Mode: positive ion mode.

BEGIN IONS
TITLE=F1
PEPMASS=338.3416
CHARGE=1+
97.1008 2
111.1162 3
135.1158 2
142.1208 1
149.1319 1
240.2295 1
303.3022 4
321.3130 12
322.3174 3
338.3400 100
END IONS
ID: Composition C22H44NO+; not identified further. Class: Fatty Acyls. Retention time: 8.2 min.
Assigned peaks: 338.3400 C22H44NO+ precursor; 321.3130 C22H41O+ (NH3 lost); 303.3022 C22H39+ (H2O + NH3 lost); 149.1319 C11H17+; 135.1158 C10H15+; 111.1162 C8H15+; 97.1008 C7H13+

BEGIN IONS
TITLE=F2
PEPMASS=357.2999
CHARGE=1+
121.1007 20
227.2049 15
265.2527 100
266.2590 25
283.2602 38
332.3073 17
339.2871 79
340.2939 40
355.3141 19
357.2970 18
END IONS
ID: Composition C21H41O4+; not identified further. Retention time: 7.3 min.
Assigned peaks: 357.2970 C21H41O4+ precursor; 339.2871 C21H39O3+ (H2O lost); 265.2527 C18H33O+ (C3H8O3 lost); 121.1007 C9H13+

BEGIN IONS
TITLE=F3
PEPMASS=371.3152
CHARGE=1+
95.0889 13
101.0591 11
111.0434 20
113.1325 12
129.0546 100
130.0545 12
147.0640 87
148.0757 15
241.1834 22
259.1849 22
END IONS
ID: Composition C22H43O4+; not identified further. Retention time: 8.2 min.
Assigned peaks: 147.0640 C6H11O4+; 129.0546 C6H9O3+; 113.1325 C8H17+; 111.0434 C6H7O2+; 101.0591 C5H9O2+

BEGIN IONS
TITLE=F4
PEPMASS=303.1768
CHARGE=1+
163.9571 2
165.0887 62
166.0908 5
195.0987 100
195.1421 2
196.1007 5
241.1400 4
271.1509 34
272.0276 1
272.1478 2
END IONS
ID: Composition C11H23N6O4+; not identified further. Retention time: 2.8 min.
Assigned peaks: 271.1509 C10H19N6O3+ (CH4O lost); 241.1400 C9H17N6O2+ (C2H6O2 lost); 195.0987 C9H13N3O2+•; 165.0887 C6H9N6+

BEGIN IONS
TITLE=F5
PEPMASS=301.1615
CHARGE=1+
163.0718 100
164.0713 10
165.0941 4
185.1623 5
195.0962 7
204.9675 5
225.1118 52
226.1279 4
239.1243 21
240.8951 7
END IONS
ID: Composition C11H21N6O4+; not identified further. Possibly formed in the source. Retention time: 3.0 min.
Assigned peaks: 239.1243 C9H15N6O2+ (C2H6O2 lost); 225.1118 C10H15N3O3+•

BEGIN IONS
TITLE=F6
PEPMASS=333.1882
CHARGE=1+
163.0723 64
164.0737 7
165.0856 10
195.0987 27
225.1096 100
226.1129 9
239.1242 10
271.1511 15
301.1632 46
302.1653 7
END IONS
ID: Ion C12H25N6O5+, likely [M+H]+ of C12H24N6O5; structure open. Retention time: 3.0 min.
Ranked candidates for C12H24N6O5 [M+H]+: 0.47 COCN(COC)c1nc(NCO)nc(N(COC)COC)n1; 0.30 COCNc1nc(N(CO)COC)nc(N(COC)COC)n1; 0.23 other
Assigned peaks: 301.1632 C11H21N6O4+ (CH4O lost); 271.1511 C10H19N6O3+ (C2H6O2 lost); 239.1242 C9H15N6O2+ (C3H10O3 lost); 225.1096 C10H15N3O3+•; 195.0987 C6H15N2O5+

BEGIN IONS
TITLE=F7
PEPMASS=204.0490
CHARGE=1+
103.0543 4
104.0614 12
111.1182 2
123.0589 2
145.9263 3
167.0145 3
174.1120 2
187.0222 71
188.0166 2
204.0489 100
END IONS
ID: Composition C8H11FNO2S+; not identified further. Retention time: 2.0 min.
Assigned peaks: 204.0489 C8H11FNO2S+ precursor; 187.0222 C8H8FO2S+ (NH3 lost); 104.0614 C8H8+•

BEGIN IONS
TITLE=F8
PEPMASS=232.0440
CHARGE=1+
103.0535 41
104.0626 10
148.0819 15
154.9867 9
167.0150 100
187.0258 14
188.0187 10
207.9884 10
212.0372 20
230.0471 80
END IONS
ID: Ion C9H11FNO3S+, likely [M+H]+ of C9H10FNO3S; structure open. Retention time: 3.4 min.
Ranked candidates for C9H10FNO3S [M+H]+: 0.44 4-(2-formamidoethyl)benzenesulfonyl fluoride, O=CNCCc1ccc(S(=O)(=O)F)cc1; 0.56 other
Assigned peaks: 212.0372 C9H10NO3S+ (HF lost); 188.0187 C7H7FNO2S+ (C2H4O lost); 167.0150 C8H7O2S+ (CH4FNO lost); 103.0535 C8H7+

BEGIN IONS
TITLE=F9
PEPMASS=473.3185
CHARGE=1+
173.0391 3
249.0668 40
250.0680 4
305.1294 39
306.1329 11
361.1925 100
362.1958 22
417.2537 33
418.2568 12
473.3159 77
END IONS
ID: Ion C29H46O3P+, likely [M+H]+ of C29H45O3P; structure open. Class: Benzene and substituted derivatives. Retention time: 8.2 min.
Ranked candidates for C29H45O3P [M+H]+: 0.25 CC(C)(C)c1ccc(OP(C)(=O)Oc2ccc(C(C)(C)C)cc2C(C)(C)C)c(C(C)(C)C)c1; 0.14 bis(2,4-ditert-butylphenyl) methyl phosphite, COP(Oc1ccc(C(C)(C)C)cc1C(C)(C)C)Oc1ccc(C(C)(C)C)cc1C(C)(C)C; 0.11 Cc1cc(C(C)(C)C)c(OP(O)Oc2ccc(C(C)(C)C)cc2C(C)(C)C)c(C(C)(C)C)c1; 0.50 other
Assigned peaks: 473.3159 C29H46O3P+ precursor; 417.2537 C25H38O3P+ (C4H8 lost); 361.1925 C21H30O3P+; 305.1294 C17H22O3P+; 249.0668 C13H14O3P+

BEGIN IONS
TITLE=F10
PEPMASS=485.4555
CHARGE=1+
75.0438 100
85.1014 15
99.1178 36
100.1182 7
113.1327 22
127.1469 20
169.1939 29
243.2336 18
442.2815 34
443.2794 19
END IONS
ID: Composition C30H61O4+; not identified further. Retention time: 7.8 min.
Ranked candidates for C15H30O2 [2M+H]+: 0.23 Dodecyl propionate, CCCCCCCCCCCCOC(=O)CC; 0.06 2,5,7,7-tetramethyloctyl propanoate, CCC(=O)OCC(C)CCC(C)CC(C)(C)C; 0.03 CCCCCC(CCCCC)COC(=O)CC (in silico); 0.03 2-butyloctyl propanoate, CCCCCCC(CCCC)COC(=O)CC (in silico); 0.65 other
Assigned peaks: 169.1939 C12H25+; 127.1469 C9H19+; 113.1327 C8H17+; 99.1178 C7H15+; 85.1014 C6H13+; 75.0438 C3H7O2+

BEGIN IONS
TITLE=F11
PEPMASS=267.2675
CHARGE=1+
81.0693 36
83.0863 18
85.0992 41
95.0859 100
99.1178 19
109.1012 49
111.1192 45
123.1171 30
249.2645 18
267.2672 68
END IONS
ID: Composition C18H35O+; not identified further. Retention time: 8.1 min.
Assigned peaks: 267.2672 C18H35O+ precursor; 123.1171 C9H15+; 109.1012 C8H13+; 99.1178 C7H15+; 95.0859 C7H11+; 83.0863 C6H11+; 81.0693 C6H9+

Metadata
Species: Homo sapiens
Acquired on: maXis
Sample: material: saliva; dentition stage: Primary; extract: methanol-water (4:1); clinical group: severe dental caries; method: C18 reverse phase, ESI positive, maXis
Dataset: Children Saliva
